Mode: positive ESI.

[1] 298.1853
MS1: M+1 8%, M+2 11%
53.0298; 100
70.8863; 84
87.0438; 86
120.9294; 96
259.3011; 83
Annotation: No annotation. RT 2.3 min. Collision energy 50.

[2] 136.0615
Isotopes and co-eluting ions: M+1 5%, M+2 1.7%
56.9088; 2
91.0537; 2
102.8997; 2
119.0355; 9 (C5H3N4+)
119.0452; 1
136.0617; 100 (C5H6N5+ precursor)
Annotation: Composition C5H6N5+; not identified further. (p = 1.00). RT 2.3 min. Collision energy 50.

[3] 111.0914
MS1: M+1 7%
43.0541; 2 (C3H7+)
46.0566; 2
70.0649; 18 (C4H8N+)
111.0915; 100 (C6H11N2+ precursor)
Annotation: Composition C6H11N2+; not identified further. (p = 0.99). RT 2.3 min. Collision energy 50.

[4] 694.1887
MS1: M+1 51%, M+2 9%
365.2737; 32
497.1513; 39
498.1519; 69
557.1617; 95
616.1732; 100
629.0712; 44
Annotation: Unassigned. RT 2.3 min. Collision energy 50.

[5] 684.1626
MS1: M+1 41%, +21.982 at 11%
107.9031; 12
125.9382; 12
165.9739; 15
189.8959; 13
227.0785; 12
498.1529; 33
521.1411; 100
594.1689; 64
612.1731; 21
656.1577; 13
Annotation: Unassigned. RT 2.2 min. Collision energy 50.

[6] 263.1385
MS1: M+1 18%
60.0807; 82 (C3H10N+)
72.8907; 31
97.0140; 31
130.0648; 100 (C9H8N+)
132.0444; 84 (C8H6NO+)
158.0594; 68 (C10H8NO+)
204.0654; 50 (C11H10NO3+)
Annotation: Composition C14H19N2O3+; not identified further. (p = 1.00). RT 2.3 min. Collision energy 50.
Chance of each structure for C14H18N2O3 [M]+: C[N+](C)(C)C(Cc1c[nH]c2ccc(O)cc12)C(=O)[O-]: 30%; none of these: 70%

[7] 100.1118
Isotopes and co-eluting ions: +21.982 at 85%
55.0543; 27 (C4H7+)
83.0856; 42 (C6H11+)
100.1120; 100 (C6H14N+ precursor)
Annotation: Composition C6H14N+; not identified further. (p = 1.00). RT 2.3 min. Collision energy 50.

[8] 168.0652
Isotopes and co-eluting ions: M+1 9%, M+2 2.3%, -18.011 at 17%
73.0740; 6
94.0653; 22 (C6H8N+)
122.0605; 16 (C7H8NO+)
128.1618; 7
133.8963; 6
150.0547; 100 (C8H8NO2+)
168.0664; 19 (C8H10NO3+ precursor)
Annotation: C8H10NO3+; most likely C8H9NO3 as [M+H]+. No structure assigned. Likely class: Pyridines and derivatives. (p = 0.99). RT 2.3 min. Collision energy 50.
Chance of each structure for C8H9NO3 [M+H]+: Pyridoxal, Cc1ncc(CO)c(C=O)c1O: 15%; none of these: 85%

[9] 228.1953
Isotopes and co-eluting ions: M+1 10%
55.0543; 56 (C4H7+)
60.0806; 49 (C3H10N+)
67.0542; 90 (C5H7+)
69.0699; 53 (C5H9+)
75.0047; 38
95.0857; 100 (C7H11+)
Annotation: Composition C13H26NO2+; not identified further. (p = 0.95). RT 2.3 min. Collision energy 50.

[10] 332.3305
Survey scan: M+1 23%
57.0696; 1
58.0650; 38 (C3H8N+)
91.0541; 100 (C7H7+)
240.2682; 24 (C16H34N+)
240.2994; 1
332.3308; 82 (C23H42N+ precursor)
Annotation: Composition C23H42N+; not identified further. Likely class: Benzene and substituted derivatives. (p = 1.00). RT 2.3 min. Collision energy 50.

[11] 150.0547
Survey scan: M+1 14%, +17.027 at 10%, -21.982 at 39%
67.0543; 27 (C5H7+)
94.0652; 47 (C6H8N+)
122.0604; 27 (C7H8NO+)
150.0549; 100 (C8H8NO2+ precursor)
Annotation: Composition C8H8NO2+; not identified further. (p = 1.00). RT 2.3 min. Collision energy 50.

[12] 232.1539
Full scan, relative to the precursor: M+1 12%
60.0808; 6 (C3H10N+)
62.0784; 1
71.0732; 1
76.9552; 2
85.0282; 100 (C4H5O2+)
156.1810; 1
173.0801; 7 (C8H13O4+)
232.1538; 9 (C11H22NO4+ precursor)
Annotation: Level 3: CAR 4:0 | C11H21NO4 | [M+H]+. RT 2.3 min. Collision energy 50.

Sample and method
Instrument: Thermo Orbitrap Exploris 240
Run type: pooled QC
Sample: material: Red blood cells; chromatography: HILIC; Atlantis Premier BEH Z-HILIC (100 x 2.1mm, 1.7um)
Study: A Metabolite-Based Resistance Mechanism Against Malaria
